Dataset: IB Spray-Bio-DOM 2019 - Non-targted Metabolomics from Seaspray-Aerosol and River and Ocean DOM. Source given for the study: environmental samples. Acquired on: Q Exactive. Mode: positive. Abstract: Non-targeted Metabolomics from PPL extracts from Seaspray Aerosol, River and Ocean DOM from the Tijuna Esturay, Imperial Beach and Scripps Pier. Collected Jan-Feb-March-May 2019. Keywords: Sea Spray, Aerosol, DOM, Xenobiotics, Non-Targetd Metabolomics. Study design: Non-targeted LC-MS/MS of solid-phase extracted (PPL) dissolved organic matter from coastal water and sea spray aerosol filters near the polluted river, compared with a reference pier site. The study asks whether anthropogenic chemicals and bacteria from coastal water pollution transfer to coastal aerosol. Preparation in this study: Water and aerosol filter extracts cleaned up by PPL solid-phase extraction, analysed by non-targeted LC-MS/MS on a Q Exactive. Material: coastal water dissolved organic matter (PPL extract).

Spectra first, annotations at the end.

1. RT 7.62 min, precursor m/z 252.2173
89.0599:1000 "C4H9O2+"
117.0548:518 "C5H9O3+"
151.0967:514 "C6H15O4+"
85.1014:455 "C6H13+"
235.1907:365 "C12H27O4+"
133.0861:315 "C6H13O3+"
234.1555:87
107.0702:67 "C4H11O3+"
173.1541:67 "C10H21O2+"
174.1360:63
107.0492:62
220.1344:62
95.0856:60 "C7H11+"
157.0654:59
107.0856:54 "C8H11+"
179.0923:53
129.1275:53 "C8H17O+"
188.1519:47
93.0702:45 "C7H9+"
206.1560:45
160.1203:44
133.1009:43 "C10H13+"
192.1395:42
119.0855:42 "C9H11+"
105.0702:41 "C8H9+"
234.1179:41
2. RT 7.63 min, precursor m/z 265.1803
247.1698:1000 "C16H23O2+"
265.1802:682 "C16H25O3+ precursor"
247.1333:674
145.1014:584 "C11H13+"
219.1385:579 "C14H19O2+"
159.1171:550 "C12H15+"
205.1227:451 "C13H17O2+"
205.1590:396 "C14H21O+"
123.0806:365 "C8H11O+"
173.1328:354 "C13H17+"
191.1068:349 "C12H15O2+"
119.0857:339 "C9H11+"
187.1121:337 "C13H15O+"
95.0856:330 "C7H11+"
131.0857:330 "C10H11+"
107.0857:317 "C8H11+"
161.0963:311 "C11H13O+"
105.0700:299 "C8H9+"
81.0701:295 "C6H9+"
93.0701:290 "C7H9+"
201.1277:286 "C14H17O+"
133.1014:281 "C10H13+"
201.1639:277 "C15H21+"
187.1484:267 "C14H19+"
173.0963:251
229.1230:250
121.1013:245 "C9H13+"
219.1737:227 "C15H23O+"
163.1120:211 "C11H15O+"
135.0807:207 "C9H11O+"
233.1537:205 "C15H21O2+"
149.0964:203 "C10H13O+"
109.1014:202 "C8H13+"
91.0543:194 "C7H7+"
135.1170:188 "C10H15+"
147.1171:185 "C11H15+"
3. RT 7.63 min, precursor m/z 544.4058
117.0912:1000 "C6H13O2+"
131.0705:685 "C6H11O3+"
103.0755:650 "C5H11O2+"
175.1332:389 "C9H19O3+"
161.1175:298 "C8H17O3+"
145.0862:236 "C7H13O3+"
115.0756:231 "C6H11O2+"
101.0599:156 "C5H9O2+"
89.0599:146 "C4H9O2+"
219.1591:125 "C11H23O4+"
87.0442:123 "C4H7O2+"
117.0549:112 "C5H9O3+"
233.1752:111 "C12H25O4+"
133.0862:92 "C6H13O3+"
99.0806:66 "C6H11O+"
103.0391:55 "C4H7O3+"
101.0964:54 "C6H13O+"
95.0858:52 "C7H11+"
527.3812:52 "C26H55O10+"
161.0815:49 "C7H13O4+"
175.0985:48
81.0700:45 "C6H9+"
83.0858:43 "C6H11+"
277.2019:41 "C14H29O5+"
97.0650:40 "C6H9O+"
4. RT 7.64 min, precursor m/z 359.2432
81.0702:1000 "C6H9+"
249.1855:814 "C16H25O2+"
95.0857:558 "C7H11+"
291.1956:469 "C18H27O3+"
107.0857:440 "C8H11+"
121.1014:399 "C9H13+"
123.0806:379 "C8H11O+"
93.0701:372 "C7H9+"
109.1013:372 "C8H13+"
149.1328:356 "C11H17+"
189.1640:343 "C14H21+"
149.0964:318 "C10H13O+"
135.1171:318 "C10H15+"
133.1013:300 "C10H13+"
119.0857:292 "C9H11+"
127.0755:284 "C7H11O2+"
231.1747:273 "C16H23O+"
109.0649:234 "C7H9O+"
145.1014:224 "C11H13+"
273.1852:224 "C18H25O2+"
359.2411:222 "C19H35O6+ precursor"
105.0701:208 "C8H9+"
147.1172:205 "C11H15+"
341.1771:202
135.0807:200 "C9H11O+"
159.1169:198 "C12H15+"
213.1641:185 "C16H21+"
175.1120:181 "C12H15O+"
79.0545:181 "C6H7+"
131.0857:178 "C10H11+"
121.0649:177 "C8H9O+"
97.0650:174 "C6H9O+"
123.1170:167 "C9H15+"
305.2484:164
157.1015:160 "C12H13+"
97.1014:158 "C7H13+"
5. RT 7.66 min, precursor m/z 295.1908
133.1014:1000 "C10H13+"
217.1231:353 "C14H17O2+"
95.0856:349 "C7H11+"
107.0857:315 "C8H11+"
119.0857:309 "C9H11+"
245.1541:296 "C16H21O2+"
121.1014:284 "C9H13+"
277.1811:279 "C17H25O3+"
189.1276:272 "C13H17O+"
147.1169:255 "C11H15+"
93.0700:254 "C7H9+"
161.0963:247 "C11H13O+"
175.1120:247 "C12H15O+"
105.0700:246 "C8H9+"
217.1588:241 "C15H21O+"
145.1014:233 "C11H13+"
81.0701:233 "C6H9+"
235.1331:224 "C14H19O3+"
259.1697:224 "C17H23O2+"
157.1014:223 "C12H13+"
109.1014:222 "C8H13+"
171.1171:215
199.1484:209 "C15H19+"
263.1283:203
231.1387:200 "C15H19O2+"
131.0858:192 "C10H11+"
159.1170:191 "C12H15+"
109.0651:191 "C7H9O+"
179.1069:185 "C11H15O2+"
85.0650:184 "C5H9O+"
263.1648:183 "C16H23O3+"
161.1328:183 "C12H17+"
203.1070:182
185.1327:179 "C14H17+"
147.0806:176 "C10H11O+"
249.1490:175 "C15H21O3+"
6. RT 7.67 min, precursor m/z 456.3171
131.0705:1000 "C6H11O3+"
145.0862:598 "C7H13O3+"
117.0912:275 "C6H13O2+"
175.1332:90 "C9H19O3+"
117.0548:86 "C5H9O3+"
87.0443:85 "C4H7O2+"
89.0598:74 "C4H9O2+"
189.1125:60 "C9H17O4+"
83.0858:51 "C6H11+"
103.0755:46 "C5H11O2+"
133.0863:43 "C6H13O3+"
7. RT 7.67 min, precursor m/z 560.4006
89.0599:1000 "C4H9O2+"
133.0860:710 "C6H13O3+"
159.1381:272 "C9H19O2+"
103.0755:238 "C5H11O2+"
115.1119:216 "C7H15O+"
177.1125:206 "C8H17O4+"
87.0443:184 "C4H7O2+"
117.0912:126 "C6H13O2+"
113.0600:94 "C6H9O2+"
131.0707:89 "C6H11O3+"
115.0758:72 "C6H11O2+"
95.0494:63 "C6H7O+"
147.1019:56 "C7H15O3+"
109.0650:48 "C7H9O+"
101.0598:47 "C5H9O2+"
129.0913:46 "C7H13O2+"
175.0970:45 "C8H15O4+"
97.0649:43 "C6H9O+"
8. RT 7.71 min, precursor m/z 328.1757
293.1391:1000 "C16H21O5+"
230.1391:655 "C11H20NO4+"
117.0548:534 "C5H9O3+"
191.1069:479 "C12H15O2+"
86.0603:277
198.1127:263 "C10H16NO3+"
251.1282:212 "C14H19O4+"
177.0549:185 "C10H9O3+"
115.0392:164 "C5H7O3+"
161.0963:78 "C11H13O+"
116.1072:72
293.1745:61
310.2737:59
143.1069:50 "C8H15O2+"
9. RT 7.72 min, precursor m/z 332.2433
106.0864:1000 "C4H12NO2+"
314.2335:641 "C17H32NO4+"
88.0759:608 "C4H10NO+"
199.1889:189
271.1909:167 "C15H27O4+"
332.2464:151 "C17H34NO5+ precursor"
300.2174:122 "C16H30NO4+"
198.1855:82 "C12H24NO+"
99.0442:71 "C5H7O2+"
149.1326:49 "C11H17+"
314.2682:47
10. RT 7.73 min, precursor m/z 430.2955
412.2853:1000 "C26H38NO3+"
337.2529:786 "C24H33O+"
319.2424:507 "C24H31+"
209.1327:382 "C16H17+"
76.0396:304 "C2H6NO2+"
227.1436:262 "C16H19O+"
158.0814:258 "C7H12NO3+"
213.1639:224 "C16H21+"
199.1483:184 "C15H19+"
227.1790:147 "C17H23+"
159.1170:136 "C12H15+"
430.2967:125 "C26H40NO4+ precursor"
211.1484:107 "C16H19+"
225.1641:107 "C17H21+"
107.0856:100 "C8H11+"
185.1326:92 "C14H17+"
145.1013:91 "C11H13+"
241.1955:90 "C18H25+"
157.1013:87 "C12H13+"
171.1170:83 "C13H15+"
119.0856:81 "C9H11+"
81.0701:79 "C6H9+"
105.0700:79 "C8H9+"
147.1170:79 "C11H15+"
95.0856:78 "C7H11+"
133.1012:77 "C10H13+"
223.1486:74 "C17H19+"
183.1169:73 "C14H15+"
295.2426:70 "C22H31+"
237.1641:69 "C18H21+"
109.1013:63 "C8H13+"
131.0857:63 "C10H11+"
121.1014:62 "C9H13+"
229.1589:59 "C16H21O+"
93.0700:57 "C7H9+"
241.1590:57 "C17H21O+"
11. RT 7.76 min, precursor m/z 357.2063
121.0650:1000 "C8H9O+"
147.0807:535 "C10H11O+"
339.1962:359 "C22H27O3+"
173.0964:351 "C12H13O+"
321.1852:278
135.0807:203 "C9H11O+"
159.1171:196 "C12H15+"
293.1900:193 "C21H25O+"
205.1227:190 "C13H17O2+"
187.1121:178 "C13H15O+"
161.0964:158 "C11H13O+"
265.1594:144 "C19H21O+"
133.1014:132 "C10H13+"
165.0913:119 "C10H13O2+"
131.0858:117 "C10H11+"
201.1277:114
119.0856:113 "C9H11+"
107.0857:105 "C8H11+"
159.0808:102 "C11H11O+"
93.0700:94 "C7H9+"
121.1012:92 "C9H13+"
179.1070:87 "C11H15O2+"
105.0701:85 "C8H9+"
145.1014:85 "C11H13+"
157.1013:85
95.0857:84 "C7H11+"
109.1013:80 "C8H13+"
81.0702:79 "C6H9+"
219.1383:71
175.1119:71 "C12H15O+"
91.0544:66 "C7H7+"
171.0807:62 "C12H11O+"
147.1170:62 "C11H15+"
135.1168:60 "C10H15+"
185.1326:58 "C14H17+"
149.0963:57 "C10H13O+"
12. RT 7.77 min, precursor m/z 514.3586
131.0704:1000 "C6H11O3+"
103.0755:129 "C5H11O2+"
117.0911:112 "C6H13O2+"
189.1124:52 "C9H17O4+"
175.1331:44 "C9H19O3+"
13. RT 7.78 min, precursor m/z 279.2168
89.0599:1000 "C4H9O2+"
85.1014:406 "C6H13+"
133.0861:295 "C6H13O3+"
195.1228:122 "C8H19O5+"
261.1490:82
145.1014:70 "C11H13+"
233.1539:69
159.1172:65
173.1328:63
279.2180:62 "C14H31O5+ precursor"
219.1381:60
201.1277:60
95.0856:57 "C7H11+"
107.0704:57 "C4H11O3+"
177.1124:56 "C8H17O4+"
81.0702:55 "C6H9+"
219.1025:54
107.0856:52 "C8H11+"
105.0700:47 "C8H9+"
251.0822:47
131.0859:46 "C10H11+"
187.1121:45
173.1539:44 "C10H21O2+"
261.1851:44
119.0858:44 "C9H11+"
121.1014:43 "C9H13+"
109.1013:43 "C8H13+"
129.1275:43 "C8H17O+"
93.0700:42 "C7H9+"
215.1434:41
133.1009:40 "C10H13+"
14. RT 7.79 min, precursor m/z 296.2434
89.0599:1000 "C4H9O2+"
279.2171:437 "C14H31O5+"
85.1014:383 "C6H13+"
133.0861:351 "C6H13O3+"
195.1230:238 "C8H19O5+"
173.1539:95
177.1125:90
107.0704:66 "C4H11O3+"
129.1275:64 "C8H17O+"
278.1401:55
117.0549:46 "C5H9O3+"
151.0967:41 "C6H15O4+"
15. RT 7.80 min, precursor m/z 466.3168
412.2858:1000 "C26H38NO3+"
337.2534:729 "C24H33O+"
319.2427:346 "C24H31+"
209.1332:254 "C16H17+"
227.1442:209 "C16H19O+"
158.0815:184 "C7H12NO3+"
430.2964:160 "C26H40NO4+"
76.0397:157 "C2H6NO2+"
107.0859:146 "C8H11+"
213.1640:138 "C16H21+"
227.1794:120 "C17H23+"
95.0858:112 "C7H11+"
159.1167:110 "C12H15+"
199.1488:107 "C15H19+"
147.1172:92 "C11H15+"
145.1013:86 "C11H13+"
109.1014:83 "C8H13+"
185.1325:82 "C14H17+"
133.1010:79 "C10H13+"
136.0397:78
81.0702:78 "C6H9+"
121.1013:78 "C9H13+"
119.0859:77 "C9H11+"
171.1175:75 "C13H15+"
157.1018:75 "C12H13+"
225.1644:70 "C17H21+"
105.0701:69 "C8H9+"
466.3102:68
154.0500:66
211.1485:66 "C16H19+"
295.2432:65
123.0806:62
93.0700:62 "C7H9+"
143.0862:59 "C11H11+"
223.1496:59
295.2065:56
16. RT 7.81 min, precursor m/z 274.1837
169.1048:1000 "C10H17S+"
229.1261:897 "C12H21O2S+"
257.1573:777 "C14H25O2S+"
95.0857:500 "C7H11+"
211.1154:395 "C12H19OS+"
81.0701:385 "C6H9+"
145.0320:375 "C6H9O2S+"
161.1327:366 "C12H17+"
127.0214:251 "C6H7OS+"
137.1327:238 "C10H17+"
119.0857:195 "C9H11+"
183.1205:180 "C11H19S+"
135.1169:149 "C10H15+"
85.0109:138 "C4H5S+"
274.1836:124 "C14H28NO2S+ precursor"
133.1013:117 "C10H13+"
179.1433:104 "C12H19O+"
83.0858:103 "C6H11+"
105.0700:97 "C8H9+"
109.1014:92 "C8H13+"
111.1169:91 "C8H15+"
123.0805:87 "C8H11O+"
93.0701:85 "C7H9+"
121.1012:81 "C9H13+"
107.0856:75 "C8H11+"
97.1013:74 "C7H13+"
127.1120:72 "C8H15O+"
91.0543:59 "C7H7+"
79.0545:59 "C6H7+"
109.0652:51 "C7H9O+"
137.0963:49 "C9H13O+"
193.0860:43
87.0265:43 "C4H7S+"
97.0651:42 "C6H9O+"
17. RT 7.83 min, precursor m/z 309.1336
231.1019:1000 "C14H15O3+"
291.1230:926 "C16H19O5+"
259.0969:756 "C15H15O4+"
197.0810:627 "C10H13O4+"
217.0864:557 "C13H13O3+"
263.1280:516 "C15H19O4+"
199.0755:493 "C13H11O2+"
195.1017:411 "C11H15O3+"
277.1074:299 "C15H17O5+"
203.1068:292 "C13H15O2+"
189.0911:260 "C12H13O2+"
227.0706:242 "C14H11O3+"
249.1124:227 "C14H17O4+"
273.1125:218 "C16H17O4+"
247.0966:194 "C14H15O4+"
179.0704:190 "C10H11O3+"
171.0802:190 "C12H11O+"
241.0863:186 "C15H13O3+"
221.0812:171 "C12H13O4+"
213.0914:171 "C14H13O2+"
95.0856:165 "C7H11+"
235.0966:161 "C13H15O4+"
119.0857:159 "C9H11+"
211.0602:159 "C10H11O5+"
143.0857:157 "C11H11+"
81.0701:153 "C6H9+"
195.0653:150 "C10H11O4+"
309.1339:148 "C16H21O6+ precursor"
231.1364:147
107.0856:144 "C8H11+"
291.1955:143
189.0549:141 "C11H9O3+"
161.0963:138 "C11H13O+"
93.0700:131 "C7H9+"
175.0755:129 "C11H11O2+"
133.1013:127 "C10H13+"
18. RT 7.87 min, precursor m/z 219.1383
159.1171:1000 "C12H15+"
177.0913:478 "C11H13O2+"
219.1381:401 "C14H19O2+ precursor"
117.0700:216 "C9H9+"
173.1328:192 "C13H17+"
121.0650:185 "C8H9O+"
145.1014:166 "C11H13+"
131.0857:149 "C10H11+"
201.1276:140 "C14H17O+"
159.0810:123 "C11H11O+"
105.0701:108 "C8H9+"
191.1069:100 "C12H15O2+"
201.0912:79
119.0857:72 "C9H11+"
187.0757:71
91.0544:70 "C7H7+"
173.0965:66 "C12H13O+"
145.0651:60 "C10H9O+"
191.1435:59 "C13H19O+"
133.1013:58 "C10H13+"
107.0857:57 "C8H11+"
201.1640:52
93.0700:47 "C7H9+"
161.0963:44 "C11H13O+"
95.0857:41 "C7H11+"

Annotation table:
1 (252.2173): Likely formula C12H26O4 ([M+NH4]+, ion C12H30NO4+).
Ranked candidates for C12H26O4 [M+NH4]+: 2-[2-(2-hexoxyethoxy)ethoxy]ethanol, CCCCCCOCCOCCOCCO 0.30; 2-[2-[2-(4-methylpentoxy)ethoxy]ethoxy]ethanol, CC(C)CCCOCCOCCOCCO 0.04; other 0.66
2 (265.1803): Ion formula C16H25O3+; adduct and structure open.
3 (544.4058): Likely formula C26H54O10 ([M+NH4]+, ion C26H58NO10+).
4 (359.2432): Ion formula probably C19H35O6+.
5 (295.1908): Likely formula C17H26O4 ([M+H]+, ion C17H27O4+).
6 (456.3171): Likely formula C21H42O9 ([M+NH4]+, ion C21H46NO9+).
7 (560.4006): Likely formula C26H54O11 ([M+NH4]+, ion C26H58NO11+).
8 (328.1757): Ion formula C16H26NO6+; adduct and structure open.
9 (332.2433): Likely formula C17H33NO5 ([M+H]+, ion C17H34NO5+).
Ranked candidates for C17H33NO5 [M+H]+: O=C(O)CCCCCCCCCCCC(=O)OCCNCCO (in silico) 0.16; other 0.84
10 (430.2955): Ion formula C26H40NO4+; adduct and structure open.
11 (357.2063): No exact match. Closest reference: 17alpha-Ethinylestradiol-3-methylether, C#CC1(O)CCC2C3CCc4cc(OC)ccc4C3CCC21C ([M+H]+ 311.2006), shifted by +46.0055 (+CH2O2). So [M+H]+ of C22H28O4. The link is tentative.
12 (514.3586): Likely formula C24H48O10 ([M+NH4]+, ion C24H52NO10+).
Ranked candidates for C24H48O10 [M+NH4]+: CC(O)COC(C)COC(C)COC(C)COC(C)COC(C)COC(C)COC(C)C(=O)O (in silico) 0.13; CC(O)COC(C)COC(C)COC(C)COC(C)COC(C)COC(C)COCCC(=O)O 0.10; CC(O)COC(C)COC(C)COC(C)C(=O)OC(C)COC(C)COC(C)COC(C)CO 0.04; other 0.73
13 (279.2168): Likely formula C14H30O5 ([M+H]+, ion C14H31O5+).
14 (296.2434): Likely formula C14H30O5 ([M+NH4]+, ion C14H34NO5+). Class: Organooxygen compounds.
Ranked candidates for C14H30O5 [M+NH4]+: 2-[2-[2-[2-(4-methylpentoxy)ethoxy]ethoxy]ethoxy]ethanol, CC(C)CCCOCCOCCOCCOCCO 0.12; 2-[2-[2-[2-(3-methylpentoxy)ethoxy]ethoxy]ethoxy]ethanol, CCC(C)CCOCCOCCOCCOCCO 0.05; 2-[2-[2-(2-hexoxyethoxy)ethoxy]ethoxy]ethanol, CCCCCCOCCOCCOCCOCCO (in silico) 0.04; other 0.79
15 (466.3168): glycocholic acid, C26H43NO6, [M+H]+, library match (level 2). SMILES C12(C)C(O)CC3C(C(O)CC4CC(O)CCC43C)C1CCC2C(C)CCC(=O)NCC(=O)O
16 (274.1837): Ion formula C14H28NO2S+; adduct and structure open.
17 (309.1336): Likely formula C16H20O6 ([M+H]+, ion C16H21O6+).
Ranked candidates for C16H20O6 [M+H]+: COC1=C(OC)C(=O)C(CC=C(C)CCC(=O)O)=C(C)C1=O 0.10; COC1=C(OC)C(=O)C(CCC2(C)CCC(=O)O2)=C(C)C1=O 0.07; COCC12C(=O)C(OC)=CC(=O)C1CC=C(C)C2CC(=O)O 0.05; other 0.78
18 (219.1383): Ion formula C14H19O2+; adduct and structure open.
